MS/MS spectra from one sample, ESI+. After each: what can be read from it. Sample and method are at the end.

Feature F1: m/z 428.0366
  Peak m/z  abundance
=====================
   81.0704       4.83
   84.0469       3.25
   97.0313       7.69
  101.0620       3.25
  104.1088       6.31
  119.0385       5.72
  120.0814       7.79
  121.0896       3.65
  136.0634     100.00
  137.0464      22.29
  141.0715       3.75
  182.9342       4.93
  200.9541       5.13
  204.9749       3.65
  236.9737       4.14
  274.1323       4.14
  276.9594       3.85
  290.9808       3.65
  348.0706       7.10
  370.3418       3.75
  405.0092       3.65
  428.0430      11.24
[M+H]+ of C10H15N5O10P2: Adenosine 5'-diphosphate, Nc1ncnc2c1ncn2C1OC(COP(=O)(O)OP(=O)(O)O)C(O)C1O, or an isomer much like it. Likely class: Purine nucleotides. tR 51 s.
Structure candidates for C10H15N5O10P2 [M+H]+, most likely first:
Adenosine 5'-diphosphate, Nc1ncnc2c1ncn2C1OC(COP(=O)(O)OP(=O)(O)O)C(O)C1O: 0.43
Adenosine 3',5'-diphosphate, Nc1ncnc2c1ncn2C1OC(COP(=O)(O)O)C(OP(=O)(O)O)C1O: 0.10
Nc1ncnc2c1ncn2C1(P(=O)(O)OP(=O)(O)O)OC(CO)C(O)C1O: 0.03
adenosine-2'-5'-diphosphate, Nc1ncnc2c1ncn2C1OC(COP(=O)(O)O)C(O)C1OP(=O)(O)O: 0.03
none of these: 0.41
Fragment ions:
81.0704 C6H9+
120.0814 C8H10N+
348.0706 C10H15N5O7P+ loss of HPO3

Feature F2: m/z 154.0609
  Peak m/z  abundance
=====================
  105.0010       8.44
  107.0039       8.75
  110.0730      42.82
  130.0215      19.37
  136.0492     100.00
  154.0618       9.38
Likely formula C6H7N3O2 ([M+H]+, ion C6H8N3O2+). tR 19 s.
Fragment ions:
110.0730 C5H8N3+ loss of CO2
136.0492 C6H6N3O+ loss of H2O
154.0618 precursor

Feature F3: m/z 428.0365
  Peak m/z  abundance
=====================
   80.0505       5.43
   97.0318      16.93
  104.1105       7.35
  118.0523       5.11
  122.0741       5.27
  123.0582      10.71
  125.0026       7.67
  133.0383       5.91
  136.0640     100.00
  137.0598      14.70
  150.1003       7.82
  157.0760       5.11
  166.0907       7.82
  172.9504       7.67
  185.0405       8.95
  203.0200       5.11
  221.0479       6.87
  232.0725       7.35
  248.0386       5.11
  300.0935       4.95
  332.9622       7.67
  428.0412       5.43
[M+H]+ of C10H15N5O10P2: Adenosine 3',5'-diphosphate, Nc1ncnc2c1ncn2C1OC(COP(=O)(O)O)C(OP(=O)(O)O)C1O, or an isomer much like it. Likely class: Purine nucleotides. tR 55 s.
Structure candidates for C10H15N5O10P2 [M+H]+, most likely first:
Adenosine 3',5'-diphosphate, Nc1ncnc2c1ncn2C1OC(COP(=O)(O)O)C(OP(=O)(O)O)C1O: 0.48
Adenosine 5'-diphosphate, Nc1ncnc2c1ncn2C1OC(COP(=O)(O)OP(=O)(O)O)C(O)C1O: 0.07
adenosine-2'-5'-diphosphate, Nc1ncnc2c1ncn2C1OC(COP(=O)(O)O)C(O)C1OP(=O)(O)O: 0.04
none of these: 0.41
Fragment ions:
80.0505 C5H6N+
332.9622 C4H7N4O10P2+ loss of C6H9N
428.0412 precursor

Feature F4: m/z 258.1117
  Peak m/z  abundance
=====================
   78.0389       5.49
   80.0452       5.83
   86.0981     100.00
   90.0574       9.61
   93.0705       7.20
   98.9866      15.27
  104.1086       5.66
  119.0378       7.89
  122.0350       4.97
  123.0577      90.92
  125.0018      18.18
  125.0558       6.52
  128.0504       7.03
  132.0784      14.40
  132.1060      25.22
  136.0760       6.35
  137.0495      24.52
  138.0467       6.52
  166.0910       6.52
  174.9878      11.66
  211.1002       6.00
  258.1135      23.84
The ion is C8H21NO6P+. tR 29 s.
Fragment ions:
86.0981 C5H12N+ loss of C3H9O6P
93.0705 C7H9+ loss of CH12NO6P
104.1086 C5H14NO+ loss of C3H7O5P
136.0760 C8H10NO+ loss of H11O5P

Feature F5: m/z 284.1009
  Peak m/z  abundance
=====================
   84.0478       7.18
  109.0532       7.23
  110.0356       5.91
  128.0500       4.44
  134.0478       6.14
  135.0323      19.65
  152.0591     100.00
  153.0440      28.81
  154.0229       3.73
Likely formula C10H13N5O5 ([M+H]+, ion C10H14N5O5+). Likely class: Purine nucleosides. tR 37 s.
Structure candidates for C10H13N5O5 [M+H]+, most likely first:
Guanosine, Nc1nc2c(ncn2C2OC(CO)C(O)C2O)c(=O)[nH]1: 0.42
none of these: 0.58
Fragment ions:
110.0356 C4H4N3O+ loss of C6H10N2O4

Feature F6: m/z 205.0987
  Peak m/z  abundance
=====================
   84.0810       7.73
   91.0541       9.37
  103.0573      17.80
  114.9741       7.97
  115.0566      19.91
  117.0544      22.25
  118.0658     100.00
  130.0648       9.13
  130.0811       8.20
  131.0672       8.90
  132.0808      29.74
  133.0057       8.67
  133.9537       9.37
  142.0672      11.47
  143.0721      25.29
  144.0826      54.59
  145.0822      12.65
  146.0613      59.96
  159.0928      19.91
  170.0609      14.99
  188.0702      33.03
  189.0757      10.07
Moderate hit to Tryptophan, NC(Cc1c[nH]c2ccccc12)C(=O)O; C11H12N2O2 as [M+H]+. The formula is firmer than the structure. (Organoheterocyclic compounds > Indoles and derivatives). tR 77 s.
Fragment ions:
91.0541 C7H7+ loss of C4H6N2O2
118.0658 C8H8N+ loss of C3H5NO2
130.0648 C9H8N+ loss of C2H5NO2
132.0808 C9H10N+ loss of C2H3NO2
144.0826 C10H10N+ loss of CH3NO2
146.0613 C9H8NO+ loss of C2H5NO
159.0928 C10H11N2+ loss of CH2O2
170.0609 C11H8NO+ loss of H2O + NH3
188.0702 C11H10NO2+ loss of NH3

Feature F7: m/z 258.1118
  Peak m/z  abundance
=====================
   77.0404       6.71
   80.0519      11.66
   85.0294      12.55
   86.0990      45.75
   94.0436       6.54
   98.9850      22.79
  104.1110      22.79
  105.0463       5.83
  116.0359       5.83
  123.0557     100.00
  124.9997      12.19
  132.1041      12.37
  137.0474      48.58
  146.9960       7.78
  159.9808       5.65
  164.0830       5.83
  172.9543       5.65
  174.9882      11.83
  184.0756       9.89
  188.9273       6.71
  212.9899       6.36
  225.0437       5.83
The ion is C8H21NO6P+. tR 30 s.
Fragment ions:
85.0294 C4H5O2+ loss of C4H16NO4P
98.9850 H4O4P+ loss of C8H17NO2
116.0359 C4H6NO3+ loss of C4H15O3P
124.9997 C2H6O4P+ loss of C6H15NO2

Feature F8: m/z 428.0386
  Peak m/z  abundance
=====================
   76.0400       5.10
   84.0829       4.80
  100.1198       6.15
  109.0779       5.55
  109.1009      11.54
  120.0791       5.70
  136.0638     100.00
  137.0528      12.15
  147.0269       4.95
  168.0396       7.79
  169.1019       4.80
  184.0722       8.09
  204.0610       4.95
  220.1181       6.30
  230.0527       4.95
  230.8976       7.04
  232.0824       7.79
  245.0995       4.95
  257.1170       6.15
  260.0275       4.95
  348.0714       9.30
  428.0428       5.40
[M+H]+ of C10H15N5O10P2: Adenosine 3',5'-diphosphate, Nc1ncnc2c1ncn2C1OC(COP(=O)(O)O)C(OP(=O)(O)O)C1O, or an isomer much like it. Likely class: Purine nucleotides. tR 64 s.
Structure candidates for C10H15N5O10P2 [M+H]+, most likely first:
Adenosine 5'-diphosphate, Nc1ncnc2c1ncn2C1OC(COP(=O)(O)OP(=O)(O)O)C(O)C1O: 0.30
Adenosine 3',5'-diphosphate, Nc1ncnc2c1ncn2C1OC(COP(=O)(O)O)C(OP(=O)(O)O)C1O: 0.06
COP(=O)(OC1OC(n2cnc3c(N)ncnc32)C(O)C1O)OP(=O)(O)O: 0.03
N=c1ncn(P(=O)(O)O)c2c1ncn2C1OC(COP(=O)(O)O)C(O)C1O: 0.03
none of these: 0.58
Fragment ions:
76.0400 C2H6NO2+
168.0396 C6H6N3O3+
204.0610 C6H10N3O5+
220.1181 C10H14N5O+
348.0714 C10H15N5O7P+ loss of HPO3

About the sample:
Organism: Mus musculus
MS platform: maXis
Material: heart tissue
Health: uninfected control
Data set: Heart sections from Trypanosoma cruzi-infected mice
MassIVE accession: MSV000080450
